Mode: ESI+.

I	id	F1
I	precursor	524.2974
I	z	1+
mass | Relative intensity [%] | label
339.2885 | 95 | C21H39O3+
383.2556 | 6 | C18H40O6P+
419.2420 | 2 | 
481.2322 | 6 | 
506.2898 | 7 | C24H45NO8P+
515.8414 | 3 | 
515.8593 | 3 | 
524.2941 | 100 | C24H47NO9P+ (precursor)
Assignment: Composition C24H47NO9P+; not identified further. Class: Glycerophospholipids. (p = 1.00). tR 1.2 min.

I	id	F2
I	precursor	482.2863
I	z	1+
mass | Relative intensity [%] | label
283.1775 | 2 | 
339.2959 | 4 | 
340.3013 | 2 | 
341.2673 | 100 | C20H37O4+
465.3668 | 3 | 
465.3882 | 5 | 
482.2910 | 45 | C22H45NO8P+ (precursor)
Assignment: Composition C22H45NO8P+; not identified further. Class: Glycerophospholipids. (p = 0.99). tR 1.7 min.

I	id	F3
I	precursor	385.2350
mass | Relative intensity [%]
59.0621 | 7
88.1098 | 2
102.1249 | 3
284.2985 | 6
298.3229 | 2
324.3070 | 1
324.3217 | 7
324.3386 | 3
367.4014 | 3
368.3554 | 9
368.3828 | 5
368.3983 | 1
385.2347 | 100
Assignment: Not annotated. tR 3.0 min.

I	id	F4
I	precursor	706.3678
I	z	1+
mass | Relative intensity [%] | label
86.0730 | 14 | 
184.0742 | 6 | 
223.0706 | 13 | C11H7N6+
225.0572 | 5 | 
266.9991 | 7 | 
269.0009 | 11 | 
283.0443 | 13 | 
285.0430 | 4 | 
299.0911 | 5 | 
342.9980 | 4 | 
344.0216 | 4 | 
345.0204 | 20 | 
357.0723 | 28 | 
358.0526 | 4 | 
359.0674 | 32 | 
371.1116 | 13 | 
372.0897 | 5 | 
373.1032 | 36 | 
374.0935 | 6 | 
375.0927 | 8 | 
413.2556 | 5 | C28H33N2O+
429.0982 | 4 | 
431.0805 | 30 | 
433.0855 | 18 | 
433.1082 | 5 | C26H14FN4O2+
447.1236 | 17 | C27H16FN4O2+
448.1083 | 19 | C25H12F2N7+
448.1302 | 6 | 
449.1092 | 7 | 
523.1027 | 4 | 
646.3736 | 7 | 
671.1501 | 5 | 
671.1691 | 11 | 
689.1831 | 5 | 
703.9551 | 7 | 
706.3663 | 100 | C41H46F2N7O2+ (precursor)
Assignment: Formula only (level 4): C41H45F2N7O2, [M+H]+. tR 4.8 min.

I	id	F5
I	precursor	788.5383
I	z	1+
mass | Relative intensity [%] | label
184.0719 | 9 | C5H15NO4P+
311.2501 | 4 | 
336.2028 | 5 | C15H30NO7+
337.2733 | 100 | C21H37O3+
339.2853 | 8 | 
397.2978 | 3 | 
398.2859 | 3 | 
398.3519 | 6 | 
398.3670 | 2 | 
601.5981 | 2 | 
603.5253 | 33 | 
647.5224 | 6 | C40H71O6+
728.4426 | 3 | 
728.4890 | 13 | C39H71NO9P+
728.5168 | 3 | 
753.5231 | 6 | 
771.5168 | 37 | C42H76O10P+
771.5585 | 9 | 
788.5320 | 19 | 
Assignment: Composition C42H79NO10P+; not identified further. (p = 0.97). tR 4.8 min.

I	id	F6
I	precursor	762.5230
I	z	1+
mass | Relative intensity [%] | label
184.0724 | 13 | C5H15NO4P+
264.2720 | 12 | 
413.2502 | 2 | 
413.2725 | 4 | 
502.4981 | 4 | 
504.5124 | 4 | 
520.5110 | 6 | 
573.4855 | 100 | C37H65O4+
577.5097 | 14 | 
682.5574 | 86 | C40H76NO7+
744.5745 | 7 | 
745.4841 | 15 | 
745.5237 | 7 | 
Assignment: Formula only (level 4): ion C40H77NO10P+; adduct uncertain. tR 5.0 min.

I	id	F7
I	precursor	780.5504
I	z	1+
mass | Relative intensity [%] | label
184.0722 | 12 | C5H15NO4P+
185.0756 | 1 | 
354.3689 | 6 | 
357.0748 | 1 | 
372.1018 | 1 | 
373.0772 | 1 | 
373.0985 | 1 | 
390.3389 | 4 | 
413.2654 | 23 | 
427.3813 | 1 | 
507.1133 | 1 | 
639.5058 | 1 | 
682.5315 | 1 | C43H73NO3P+
778.1146 | 3 | 
780.5458 | 100 | C44H79NO8P+ (precursor)
Assignment: phosphatidylcholine; PC 36:5; C44H78NO8P; [M+H]+. Only the total of carbons and double bonds is known. tR 5.5 min.

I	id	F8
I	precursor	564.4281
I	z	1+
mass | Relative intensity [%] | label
120.9937 | 34 | 
193.0190 | 24 | 
211.0255 | 6 | C6H11O6S+
211.0323 | 5 | 
289.1835 | 24 | C15H29O3S+
289.2055 | 3 | 
298.3478 | 33 | C20H44N+
361.2027 | 9 | 
379.2167 | 29 | C18H35O6S+
547.4022 | 100 | C30H59O6S+
Assignment: Composition C30H62NO6S+; not identified further. (p = 0.93). tR 5.8 min.

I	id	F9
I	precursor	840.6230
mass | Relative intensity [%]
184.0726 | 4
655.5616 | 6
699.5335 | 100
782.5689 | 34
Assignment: Unassigned. tR 6.3 min.

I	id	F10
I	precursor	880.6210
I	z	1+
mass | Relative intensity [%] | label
264.2688 | 9 | C18H34N+
602.5789 | 25 | 
620.5957 | 18 | C40H78NO3+
620.6249 | 2 | 
638.6057 | 2 | 
638.6252 | 7 | 
782.5735 | 5 | 
782.6484 | 100 | C46H88NO8+
798.5684 | 3 | 
800.6631 | 34 | C46H90NO9+
862.6238 | 8 | 
880.6264 | 2 | C46H90NO12S+ (precursor)
Assignment: C46H90NO12S+; most likely C46H89NO12S as [M+H]+. No structure assigned. Class: Sphingolipids. (p = 0.97). tR 6.7 min.

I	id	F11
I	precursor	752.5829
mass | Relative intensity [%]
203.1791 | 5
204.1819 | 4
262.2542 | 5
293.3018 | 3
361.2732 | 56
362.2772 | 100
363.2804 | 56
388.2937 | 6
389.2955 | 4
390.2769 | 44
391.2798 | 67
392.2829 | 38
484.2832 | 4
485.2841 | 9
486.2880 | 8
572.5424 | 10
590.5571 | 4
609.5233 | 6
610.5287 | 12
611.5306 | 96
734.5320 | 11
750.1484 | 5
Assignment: No confident match or formula. tR 6.8 min.

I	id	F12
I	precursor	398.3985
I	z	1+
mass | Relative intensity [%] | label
58.0678 | 3 | 
284.3280 | 3 | 
312.3560 | 6 | 
338.3778 | 98 | C23H48N+
366.3754 | 4 | 
381.3666 | 3 | 
398.3984 | 100 | C25H52NO2+ (precursor)
Assignment: Composition C25H52NO2+; not identified further. Class: Fatty Acyls. (p = 0.98). tR 7.1 min.
Candidates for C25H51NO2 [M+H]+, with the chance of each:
  9% 3-(didecylamino)pentanoic acid, CCCCCCCCCCN(CCCCCCCCCC)C(CC)CC(=O)O
  6% 3-[di(undecyl)amino]propanoic acid, CCCCCCCCCCCN(CCCCCCCCCCC)CCC(=O)O
  4% 3-(dioctylamino)nonanoic acid, CCCCCCCCN(CCCCCCCC)C(CCCCCC)CC(=O)O
  4% 3-[di(nonyl)amino]heptanoic acid, CCCCCCCCCN(CCCCCCCCC)C(CCCC)CC(=O)O
  77% other

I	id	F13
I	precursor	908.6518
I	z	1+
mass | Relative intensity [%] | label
264.2671 | 9 | C18H34N+
618.6402 | 2 | 
630.6093 | 18 | 
632.6169 | 3 | 
648.6281 | 22 | C42H82NO3+
648.6613 | 5 | C43H86NO2+
666.6606 | 6 | C43H88NOS+
790.6108 | 6 | 
810.6802 | 100 | C48H92NO8+
811.6763 | 3 | 
828.6833 | 20 | 
828.7078 | 10 | 
850.6484 | 8 | C46H92NO10S+
890.6426 | 7 | C48H92NO11S+
908.6452 | 19 | C48H94NO12S+ (precursor)
Assignment: C48H94NO12S+; most likely C48H93NO12S as [M+H]+. No structure assigned. Class: Sphingolipids. (p = 0.95). tR 7.2 min.

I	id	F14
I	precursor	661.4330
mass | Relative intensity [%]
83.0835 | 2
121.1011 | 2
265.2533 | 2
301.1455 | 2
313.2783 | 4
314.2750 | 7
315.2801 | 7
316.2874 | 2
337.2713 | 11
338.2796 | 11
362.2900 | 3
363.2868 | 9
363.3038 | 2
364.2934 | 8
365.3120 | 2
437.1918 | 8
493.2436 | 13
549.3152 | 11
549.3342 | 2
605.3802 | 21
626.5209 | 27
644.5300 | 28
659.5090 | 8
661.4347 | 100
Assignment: Unassigned. tR 7.4 min.

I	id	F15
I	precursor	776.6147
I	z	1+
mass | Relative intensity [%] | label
184.0729 | 12 | C5H15NO4P+
313.2736 | 21 | C19H37O3+
341.3046 | 25 | C21H41O3+
385.2750 | 3 | C25H37O3+
392.2919 | 1 | 
579.5345 | 53 | C37H71O4+
591.5381 | 1 | 
591.5725 | 1 | 
596.5917 | 1 | 
597.5417 | 15 | C37H73O5+
597.5939 | 3 | C42H77O+
607.3938 | 1 | 
635.5908 | 2 | 
663.4550 | 5 | 
759.6473 | 6 | 
776.6177 | 100 | C43H87NO8P+ (precursor)
Assignment: Composition C43H87NO8P+; not identified further. Class: Glycerophospholipids. (p = 0.92). tR 7.5 min.

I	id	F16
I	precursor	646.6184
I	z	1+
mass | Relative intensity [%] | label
252.2708 | 4 | 
264.2678 | 27 | C18H34N+
265.2630 | 1 | 
282.2786 | 3 | C18H36NO+
290.2865 | 1 | 
367.2532 | 1 | 
368.4252 | 8 | C25H54N+
382.3669 | 1 | 
600.6091 | 1 | 
611.5430 | 1 | 
611.8677 | 1 | 
616.5994 | 7 | C41H78NO2+
628.5435 | 1 | 
628.6034 | 31 | C42H78NO2+
646.6107 | 100 | C42H80NO3+ (precursor)
Assignment: C42H80NO3+; most likely C42H79NO3 as [M+H]+. No structure assigned. Class: Sphingolipids. (p = 0.91). tR 7.8 min.

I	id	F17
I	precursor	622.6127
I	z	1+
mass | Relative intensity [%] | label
252.2644 | 4 | 
264.2697 | 29 | C18H34N+
282.2739 | 4 | 
282.2876 | 2 | 
340.3631 | 1 | 
586.5883 | 4 | C40H76NO+
586.6110 | 2 | 
604.6024 | 68 | C40H78NO2+
622.6131 | 100 | C40H80NO3+ (precursor)
Assignment: Composition C40H80NO3+; not identified further. (p = 1.00). tR 7.9 min.

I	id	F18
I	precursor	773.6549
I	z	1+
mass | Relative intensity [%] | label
184.0739 | 15 | C5H15NO4P+
264.2668 | 6 | C18H34N+
313.2691 | 7 | 
354.4115 | 13 | C24H52N+
355.4007 | 3 | 
355.4214 | 7 | 
382.4461 | 3 | 
383.4437 | 4 | 
392.3886 | 10 | C26H50NO+
494.5802 | 3 | 
495.5815 | 3 | 
614.6224 | 26 | C42H80NO+
632.6389 | 100 | 
755.6336 | 20 | 
755.6644 | 5 | 
Assignment: Composition C44H90N2O6P+; not identified further. Class: Organic phosphoric acids and derivatives. (p = 1.00). tR 8.3 min.

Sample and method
Organism: Mus musculus
Study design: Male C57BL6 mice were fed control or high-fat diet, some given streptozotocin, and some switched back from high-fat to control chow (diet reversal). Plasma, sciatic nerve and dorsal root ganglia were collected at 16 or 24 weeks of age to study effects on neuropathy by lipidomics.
Strain: C57BL/6
Treatment: high-fat diet
Time: 16 weeks of age
Material: dorsal root ganglia
Title: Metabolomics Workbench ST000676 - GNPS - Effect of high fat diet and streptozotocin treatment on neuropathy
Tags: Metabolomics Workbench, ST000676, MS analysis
